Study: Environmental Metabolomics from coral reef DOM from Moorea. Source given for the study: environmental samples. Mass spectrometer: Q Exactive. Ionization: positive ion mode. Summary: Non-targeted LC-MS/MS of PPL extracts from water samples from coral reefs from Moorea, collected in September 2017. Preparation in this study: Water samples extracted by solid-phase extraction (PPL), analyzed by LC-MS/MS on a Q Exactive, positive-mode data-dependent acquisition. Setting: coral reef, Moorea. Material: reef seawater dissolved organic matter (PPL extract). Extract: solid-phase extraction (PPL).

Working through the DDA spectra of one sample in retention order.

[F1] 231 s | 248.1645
high, 20-100% at m/z 248.1648 [C15H22NO2+ precursor].
mid, 5-20% at m/z 118.0862 [C5H12NO2+].
low, 0-5% at m/z 86.0601 [C4H8NO+] 120.0807 [C8H10N+] 130.0498 160.1124 [C11H14N+ (loss of C4H8O2)] 198.1122 202.1229 [C13H16NO+ (loss of C2H6O)] 202.1588 [C14H20N+ (loss of CH2O2)] 216.0142 216.1231 216.1395 230.1178 230.1558.
Annotation: Ion formula C15H22NO2+; adduct and structure open.

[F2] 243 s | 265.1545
high, 20-100% at m/z 84.0445 [C4H6NO+] 105.0699 [C8H9+] 122.0964 [C8H12N+] 248.1280 [C14H18NO3+ (loss of NH3)].
mid, 5-20% at m/z 144.0655 [C6H10NO3+] 205.1336 [C12H17N2O+ (loss of C2H4O2)] 265.1548 [C14H21N2O3+ precursor].
low, 0-5% at m/z 129.1021.
Annotation: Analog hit: a known compound | NC(=O)CCC(NCCc1ccccc1)C(=O)O | [M+H]+ | delta +14.0157 | +CH2. Likely C14H20N2O3, observed as [M+H]+. The formula is firmer than the structure.

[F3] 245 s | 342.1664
high, 20-100% at m/z 84.0809 [C5H10N+] 86.0966 [C5H12N+] 117.0547 [C5H9O3+] 120.0808 [C8H10N+] 129.1021 [C6H13N2O+] 144.1019 [C7H14NO2+] 229.1548 [C11H21N2O3+] 265.1185 [C13H17N2O4+ (loss of C2H7NO2)] 282.1444 [C13H20N3O4+ (loss of C2H4O2)] 283.1286 [C13H19N2O5+ (loss of C2H5NO)] 300.1550 [C13H22N3O5+ (loss of C2H2O)] 324.1545 [C15H22N3O5+ (loss of H2O)] 325.1291 342.1636 [C15H24N3O6+ precursor].
Annotation: Tentative composition C15H24N3O6+.

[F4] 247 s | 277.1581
high, 20-100% at m/z 86.0965 [C5H12N+] 104.0528 [C4H10NS+] 147.0475 [C6H11O2S+] 164.0740 [C6H14NO2S+].
mid, 5-20% at m/z 120.0807 [C8H10N+] 277.1562 [C12H25N2O3S+ precursor].
low, 0-5% at m/z 89.0597 127.0754 169.1335 [C9H17N2O+].
Annotation: Level 3: related to the [M+H]+ ion of Leu-met, CSCCC(NC(=O)C(N)CC(C)C)C(=O)O, with +CH2 (+14.0157 Da). So [M+H]+ of C12H24N2O3S. Probably one more CH2 (methylated form or homolog); the site is not known. Treat the relationship as a lead only.

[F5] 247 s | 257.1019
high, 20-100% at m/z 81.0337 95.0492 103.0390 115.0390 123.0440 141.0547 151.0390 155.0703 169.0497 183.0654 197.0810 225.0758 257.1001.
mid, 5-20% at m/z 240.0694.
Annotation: No confident match or formula.

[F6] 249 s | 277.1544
high, 20-100% at m/z 86.0965 [C5H12N+] 107.0492 [C7H7O+] 136.0757 [C8H10NO+] 204.1384 [C13H18NO+ (loss of C2H3NO2)] 249.1597 [C14H21N2O2+ (loss of CO)] 277.1542 [C15H21N2O3+ precursor].
mid, 5-20% at m/z 84.0809 [C5H10N+] 114.0914 [C6H12NO+] 120.0808 171.1129 [C8H15N2O2+] 232.1333 [C14H18NO2+ (loss of CH3NO)] 241.2025.
low, 0-5% at m/z 119.0492 [C8H7O+] 164.0728.
Annotation: Tentative: Cyclo(Tyr-Leu) (C15H20N2O3, [M+H]+), CC(C)CC1NC(=O)C(Cc2ccc(O)cc2)NC1=O, or a close isomer. Compound class: Organic acids and derivatives > Carboxylic acids and derivatives.

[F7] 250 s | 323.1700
high, 20-100% at m/z 111.0440 [C6H7O2+] 155.0703 [C8H11O3+] 173.0809 [C8H13O4+] 217.1072 [C10H17O5+].
mid, 5-20% at m/z 86.0965 129.0546 [C6H9O3+] 199.0963 261.1331 [C12H21O6+ (loss of C2H6O2)].
low, 0-5% at m/z 83.0493 [C5H7O+] 84.0809 89.0597 [C4H9O2+] 101.0597 [C5H9O2+] 120.0808.
Annotation: Ion formula C14H27O8+; adduct and structure open. Likely class: Fatty Acyls.

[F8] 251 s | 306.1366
high, 20-100% at m/z 107.0855 [C8H11+] 122.0270 [C3H8NO2S+] 171.1017 [C9H15O3+] 185.0631 [C9H13O2S+] 185.1172 [C10H17O3+] 217.0894 [C10H17O3S+ (loss of C3H7NO2)].
mid, 5-20% at m/z 79.0544 [C6H7+] 111.0440 [C6H7O2+] 125.0961 [C8H13O+] 135.0804 [C9H11O+] 139.0577 [C8H11S+] 153.0910 [C9H13O2+] 157.0683 [C8H13OS+] 306.1362 [C13H24NO5S+ precursor].
Annotation: Ion C13H24NO5S+, likely [M+H]+ of C13H23NO5S; structure open.

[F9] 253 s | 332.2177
high, 20-100% at m/z 86.0965 [C5H12N+] 173.1286 [C8H17N2O2+] 201.1234 [C9H17N2O3+] 332.2190 [C15H30N3O5+ precursor].
mid, 5-20% at m/z 84.0809 [C5H10N+] 85.0285 [C4H5O2+] 87.0555 [C3H7N2O+] 120.0808 [C8H10N+] 127.0324 129.1022 [C6H13N2O+] 132.1019 [C6H14NO2+] 219.1335 [C9H19N2O4+] 227.1278 [C12H19O4+] 314.1488.
Annotation: Ion C15H30N3O5+, likely [M+H]+ of C15H29N3O5; structure open. Likely class: Carboxylic acids and derivatives.
Chance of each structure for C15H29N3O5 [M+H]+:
Ser-Leu-Leu, CC(C)CC(NC(=O)C(CC(C)C)NC(=O)C(N)CO)C(=O)O (0.23)
Ser-Leu-Ile, CCC(C)C(NC(=O)C(CC(C)C)NC(=O)C(N)CO)C(=O)O (0.09)
Ser-Ile-Leu, CCC(C)C(NC(=O)C(N)CO)C(=O)NC(CC(C)C)C(=O)O (0.07)
Ser-Ile-Ile, CCC(C)C(NC(=O)C(NC(=O)C(N)CO)C(C)CC)C(=O)O (0.05)
other (0.56)

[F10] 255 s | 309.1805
high, 20-100% at m/z 86.0966 [C5H12N+] 136.0758 [C8H10NO+] 179.0703 [C10H11O3+] 196.0969 [C10H14NO3+] 309.1814 [C16H25N2O4+ precursor].
mid, 5-20% at m/z 84.0810 [C5H10N+] 120.0810 [C8H10N+] 129.1023 [C6H13N2O+] 137.0597 [C8H9O2+] 220.1333 249.1598 [C14H21N2O2+ (loss of C2H4O2)] 265.1543 292.1178.
low, 0-5% at m/z 277.1197.
Annotation: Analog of Ile-Tyr (CCC(C)C(N)C(=O)NC(Cc1ccc(O)cc1)C(=O)O); mass difference +14.0157, +CH2. Formula C16H24N2O4, [M+H]+. The formula is firmer than the structure.

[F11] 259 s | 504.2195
high, 20-100% at m/z 86.0965 [C5H12N+] 99.0441 [C5H7O2+] 116.0707 [C5H10NO2+] 129.1022 [C6H13N2O+] 138.0550 [C7H8NO2+] 144.0656 [C6H10NO3+] 168.0656 [C8H10NO3+] 176.0919 [C7H14NO4+] 186.0762 [C8H12NO4+] 301.1392 [C13H21N2O6+].
mid, 5-20% at m/z 84.0446 [C4H6NO+] 84.0809 [C5H10N+] 89.0599 [C4H9O2+] 329.1348 [C14H21N2O7+].
Annotation: Ion formula C21H34N3O11+; adduct and structure open.

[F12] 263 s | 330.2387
high, 20-100% at m/z 86.0966 [C5H12N+] 99.0441 [C5H7O2+] 199.1806 [C11H23N2O+].
mid, 5-20% at m/z 84.0810 [C5H10N+] 104.0707 [C4H10NO2+] 120.0808 [C8H10N+] 217.1550 [C10H21N2O3+] 227.1756 [C12H23N2O2+].
low, 0-5% at m/z 85.0286 [C4H5O2+] 129.1023 [C6H13N2O+] 197.1033 214.1301 295.1171.
Annotation: Ion C16H32N3O4+, likely [M+H]+ of C16H31N3O4; structure open.

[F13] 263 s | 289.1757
high, 20-100% at m/z 84.0445 [C4H6NO+] 86.0965 [C5H12N+] 98.0601 [C5H8NO+] 146.1176 [C7H16NO2+] 191.0701 197.1285 [C10H17N2O2+ (loss of C3H8O3)] 211.1441 [C11H19N2O2+ (loss of C2H6O3)] 271.1655 [C13H23N2O4+ (loss of H2O)].
mid, 5-20% at m/z 116.0706 [C5H10NO2+] 120.0807 [C8H10N+] 163.0753 [C10H11O2+] 257.1279 257.1506 [C12H21N2O4+ (loss of CH4O)] 273.9969.
Annotation: Ion C13H25N2O5+, likely [M+H]+ of C13H24N2O5; structure open. Likely class: Carboxylic acids and derivatives.
Chance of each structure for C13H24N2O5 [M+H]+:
COC(=O)CCC(N)C(=O)NC(CC(C)C)C(=O)OC (in silico) (0.13)
other (0.87)

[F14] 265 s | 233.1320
high, 20-100% at m/z 85.0649 [C5H9O+] 149.0744 [C5H13N2OS+ (loss of C5H8O)] 156.1021 [C8H14NO2+ (loss of C2H7NS)] 233.1313 [C10H21N2O2S+ precursor].
mid, 5-20% at m/z 78.0374 [C2H8NS+] 102.0372 [C4H8NS+] 114.0373 [C5H8NS+] 114.0914 [C6H12NO+] 131.0638 [C5H11N2S+] 132.0478 [C5H10NOS+] 137.0962 [C9H13O+ (loss of CH8N2OS)] 215.1546.
low, 0-5% at m/z 120.0477 165.0911.
Annotation: Ion C10H21N2O2S+, likely [M+H]+ of C10H20N2O2S; structure open.
Chance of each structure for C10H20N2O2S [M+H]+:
CC(C)CC(=O)NCCC(=O)NCCS (in silico) (0.13)
other (0.87)

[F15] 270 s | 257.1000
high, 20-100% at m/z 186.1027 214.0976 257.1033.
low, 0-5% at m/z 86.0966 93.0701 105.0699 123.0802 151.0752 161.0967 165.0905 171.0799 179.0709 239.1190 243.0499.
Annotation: Unknown.

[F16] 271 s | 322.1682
high, 20-100% at m/z 144.0656 [C6H10NO3+].
mid, 5-20% at m/z 84.0445 [C4H6NO+] 102.0550 [C4H8NO2+] 109.1012 [C8H13+] 125.0961 [C8H13O+] 136.0427 [C4H10NO2S+] 159.0839 [C8H15OS+] 178.0533 [C6H12NO3S+].
low, 0-5% at m/z 85.0649 [C5H9O+] 86.0965 [C5H12N+] 146.0271 [C5H8NO2S+] 160.0428 [C6H10NO2S+] 176.0376 [C6H10NO3S+] 304.1572 [C14H26NO4S+ (loss of H2O)].
Annotation: Ion C14H28NO5S+, likely [M+H]+ of C14H27NO5S; structure open. Likely class: Carboxylic acids and derivatives.

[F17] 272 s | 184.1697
high, 20-100% at m/z 137.1325 [C10H17+ (loss of CH5NO)] 184.1697 [C11H22NO+ precursor].
mid, 5-20% at m/z 81.0700 [C6H9+] 83.0856 [C6H11+] 95.0855 [C7H11+ (loss of C4H11NO)] 97.1012 [C7H13+ (loss of C4H9NO)] 155.1431 [C10H19O+ (loss of CH3N)] 166.1591 [C11H20N+ (loss of H2O)].
low, 0-5% at m/z 82.0653 [C5H8N+] 124.0757 132.0618 141.0668 156.1018 166.1229.
Annotation: Ion formula C11H22NO+; adduct and structure open.

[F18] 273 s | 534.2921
high, 20-100% at m/z 120.0808 [C8H10N+] 217.1183 [C9H17N2O4+].
mid, 5-20% at m/z 84.0809 [C5H10N+] 86.0965 [C5H12N+] 89.0598 116.0705 [C5H10NO2+] 129.1022 [C6H13N2O+] 143.1180 [C7H15N2O+] 171.1129 [C8H15N2O2+] 245.1292 [C14H17N2O2+] 364.1871 [C18H26N3O5+].
low, 0-5% at m/z 84.0445 [C4H6NO+] 133.0859 199.1084.
Annotation: Ion C26H40N5O7+, likely [M+H]+ of C26H39N5O7; structure open.

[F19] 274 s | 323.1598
high, 20-100% at m/z 120.0808 [C8H10N+] 180.1019 [C10H14NO2+].
mid, 5-20% at m/z 84.0445 121.0648 [C8H9O+] 144.0655 [C6H10NO3+] 163.0754 [C10H11O2+] 246.1124 306.1331.
low, 0-5% at m/z 131.0492 [C9H7O+] 186.0913 323.1585 [C16H23N2O5+ precursor].
Annotation: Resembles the [M+H]+ spectrum of 3-amino-4-((1-methoxy-1-oxo-3-phenylpropan-2-yl)amino)-2-oxobutanoic acid pentanoyl chloride (CCCCC(=O)NC(CNC(Cc1ccccc1)C(=O)OC)C(=O)C(=O)O, m/z 379.1864); the precursor differs by -C3H4O. Ion C16H23N2O5+, neutral C16H22N2O5. The scaffold is a hypothesis.

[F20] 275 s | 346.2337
high, 20-100% at m/z 86.0965 [C5H12N+] 146.1175 [C7H16NO2+] 173.1285 [C8H17N2O2+] 201.1233 [C9H17N2O3+] 346.2381.
mid, 5-20% at m/z 84.0809 [C5H10N+] 101.0709 [C4H9N2O+] 120.0807 [C8H10N+] 128.1069 [C7H14NO+] 129.1021 [C6H13N2O+].
low, 0-5% at m/z 84.0445 [C4H6NO+] 265.1066 311.1112.
Annotation: Ion C16H32N3O5+, likely [M+H]+ of C16H31N3O5; structure open.

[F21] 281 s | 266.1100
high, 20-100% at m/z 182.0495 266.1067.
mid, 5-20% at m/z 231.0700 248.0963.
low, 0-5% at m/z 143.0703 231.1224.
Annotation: Unknown.

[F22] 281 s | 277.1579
high, 20-100% at m/z 86.0965 [C5H12N+] 104.0528 [C4H10NS+] 146.1176 [C7H16NO2+].
mid, 5-20% at m/z 172.1154 [C9H18NS+] 217.1371 [C10H21N2OS+ (loss of C2H4O2)] 229.1548 [C11H21N2O3+ (loss of CH4S)] 277.1561 [C12H25N2O3S+ precursor].
Annotation: Ion C12H25N2O3S+, likely [M+H]+ of C12H24N2O3S; structure open. Likely class: Carboxylic acids and derivatives.

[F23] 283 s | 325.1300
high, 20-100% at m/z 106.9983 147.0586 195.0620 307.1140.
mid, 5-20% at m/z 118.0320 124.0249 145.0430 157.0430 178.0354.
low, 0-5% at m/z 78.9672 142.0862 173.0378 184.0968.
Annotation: Unassigned.

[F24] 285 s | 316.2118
high, 20-100% at m/z 81.0700 [C6H9+] 99.0441 [C5H7O2+] 99.0804 [C6H11O+] 128.0706 [C6H10NO2+] 130.0863 [C6H12NO2+] 159.0918 170.0601 299.1388 316.2137 [C16H30NO5+ precursor].
mid, 5-20% at m/z 86.0965 [C5H12N+] 132.0808 [C9H10N+] 185.0922 257.1383 [C13H21O5+ (loss of C3H9N)].
low, 0-5% at m/z 85.0285 [C4H5O2+].
Annotation: Ion formula C16H30NO5+; adduct and structure open.

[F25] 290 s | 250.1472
high, 20-100% at m/z 161.0996 [C8H17OS+ (loss of C3H7NO2)] 233.1205 [C11H21O3S+ (loss of NH3)].
mid, 5-20% at m/z 87.0264 [C4H7S+] 88.0394 [C3H6NO2+] 111.1169 [C8H15+] 215.1101 [C11H19O2S+ (loss of H2O + NH3)] 232.1362 [C11H22NO2S+ (loss of H2O)] 250.1452 [C11H24NO3S+ precursor].
low, 0-5% at m/z 125.0959 143.0890 [C8H15S+].
Annotation: Ion formula C11H24NO3S+; adduct and structure open. Likely class: Carboxylic acids and derivatives.

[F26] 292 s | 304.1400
high, 20-100% at m/z 115.0390 [C5H7O3+] 130.0863 [C6H12NO2+] 158.0813 [C7H12NO3+] 180.0655 212.0918 [C10H14NO4+ (loss of C3H8O3)] 244.1179 [C11H18NO5+ (loss of C2H4O2)].
mid, 5-20% at m/z 87.0441 [C4H7O2+] 98.0600 [C5H8NO+] 138.0549 [C7H8NO2+] 152.0706 [C8H10NO2+] 173.0809 [C8H13O4+] 190.1074 [C8H16NO4+] 198.0761 [C9H12NO4+] 272.1125 [C12H18NO6+ (loss of CH4O)].
Annotation: Ion C13H22NO7+, likely [M+H]+ of C13H21NO7; structure open.

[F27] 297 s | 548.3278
high, 20-100% at m/z 89.0598 [C4H9O2+] 117.0546 [C5H9O3+] 133.0859 [C6H13O3+].
mid, 5-20% at m/z 86.0965 87.0442 [C4H7O2+] 161.0809 [C7H13O4+] 177.1123 [C8H17O4+].
Annotation: Ion formula C23H50NO13+; adduct and structure open. Likely class: Carboxylic acids and derivatives.

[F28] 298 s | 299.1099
high, 20-100% at m/z 213.0734 [C8H14NaO5+ (loss of C4H6O2)] 299.1098 [C12H20NaO7+ precursor].
mid, 5-20% at m/z 195.0629 [C8H12NaO4+].
low, 0-5% at m/z 107.0854 127.0367 [C4H8NaO3+] 151.0753 [C9H11O2+] 238.8638.
Annotation: Ion C12H20NaO7+, likely [M+Na]+ of C12H20O7; structure open.
Chance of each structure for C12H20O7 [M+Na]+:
3R-[3R-(3R-Hydroxybutyryloxy)-butyryloxy)buteric acid, CC(O)CC(=O)OC(C)CC(=O)OC(C)CC(=O)O (0.49)
other (0.51)

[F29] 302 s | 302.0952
high, 20-100% at m/z 117.0573 [C8H7N+•] 228.0589 [C12H10N3S+ (loss of C3H6O2)] 270.0693 [C14H12N3OS+ (loss of CH4O)] 302.0955 [C15H16N3O2S+ precursor].
mid, 5-20% at m/z 125.0168 [C5H5N2S+] 153.0116 [C6H5N2OS+] 185.0380 [C7H9N2O2S+] 267.1223 285.1328.
low, 0-5% at m/z 75.0443 [C3H7O2+] 86.0965 221.1178 235.0961 249.1124.
Annotation: Ion C15H16N3O2S+, likely [M+H]+ of C15H15N3O2S; structure open.

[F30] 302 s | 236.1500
high, 20-100% at m/z 111.0441 [C6H7O2+] 115.0754 [C6H11O2+] 129.0546 [C6H9O3+] 143.0703 [C7H11O3+ (loss of C3H11NO2)] 159.0653 [C7H11O4+ (loss of C3H11NO)] 161.0809 [C7H13O4+ (loss of C3H9NO)] 201.1121 [C10H17O4+ (loss of H2O + NH3)].
mid, 5-20% at m/z 83.0493 [C5H7O+] 97.0648 [C6H9O+] 101.0598 [C5H9O2+] 136.0757 174.9526 187.0965 [C9H15O4+ (loss of CH7NO)] 204.1381.
Annotation: Ion C10H22NO5+, likely [M+NH4]+ of C10H18O5; structure open.
Chance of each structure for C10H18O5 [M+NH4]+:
6-O-(3-hydroxypropyl) 1-O-methyl hexanedioate, COC(=O)CCCCC(=O)OCCCO (0.08)
7-(3-hydroxypropoxy)-7-oxoheptanoic acid, O=C(O)CCCCCC(=O)OCCCO (in silico) (0.05)
other (0.87)

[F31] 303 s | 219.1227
high, 20-100% at m/z 83.0493 [C5H7O+] 111.0441 [C6H7O2+] 115.0754 [C6H11O2+] 129.0546 [C6H9O3+ (loss of C4H10O2)] 143.0703 [C7H11O3+ (loss of C3H8O2)] 161.0809 [C7H13O4+ (loss of C3H6O)] 201.1121 [C10H17O4+ (loss of H2O)].
mid, 5-20% at m/z 97.0648 [C6H9O+] 101.0597 [C5H9O2+] 159.0207 169.0859 [C9H13O3+ (loss of CH6O2)] 187.0965 [C9H15O4+ (loss of CH4O)].
low, 0-5% at m/z 137.0597 [C8H9O2+ (loss of C2H10O3)] 141.0908 [C8H13O2+ (loss of C2H6O3)].
Annotation: Ion C10H19O5+, likely [M+H]+ of C10H18O5; structure open.
Chance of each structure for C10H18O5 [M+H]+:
6-O-(3-hydroxypropyl) 1-O-methyl hexanedioate, COC(=O)CCCCC(=O)OCCCO (0.13)
7-(3-hydroxypropoxy)-7-oxoheptanoic acid, O=C(O)CCCCCC(=O)OCCCO (in silico) (0.10)
7-(2-methoxyethoxy)-7-oxoheptanoic acid, COCCOC(=O)CCCCCC(=O)O (0.04)
other (0.73)

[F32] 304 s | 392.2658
high, 20-100% at m/z 86.0965 [C5H12N+] 89.0597 144.1131 [C6H14N3O+] 204.1384 [C13H18NO+] 392.2674 [C20H34N5O3+ precursor].
mid, 5-20% at m/z 84.0809 [C5H10N+] 102.0913 [C5H12NO+] 133.0859.
low, 0-5% at m/z 120.0806 [C8H10N+] 127.0867 [C6H11N2O+] 177.1124 232.1333 [C14H18NO2+] 358.2133 374.2428.
Annotation: Ion C20H34N5O3+, likely [M+H]+ of C20H33N5O3; structure open. Likely class: Carboxylic acids and derivatives.

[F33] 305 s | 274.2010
high, 20-100% at m/z 99.0441 [C5H7O2+].
mid, 5-20% at m/z 85.0286 [C4H5O2+] 113.0597 [C6H9O2+] 146.0965 [C10H12N+] 215.1279 [C11H19O4+ (loss of C3H9N)] 256.1696.
low, 0-5% at m/z 120.0808 [C8H10N+] 200.1433 212.1436 215.1665 238.1592.
Annotation: Ion formula C14H28NO4+; adduct and structure open.
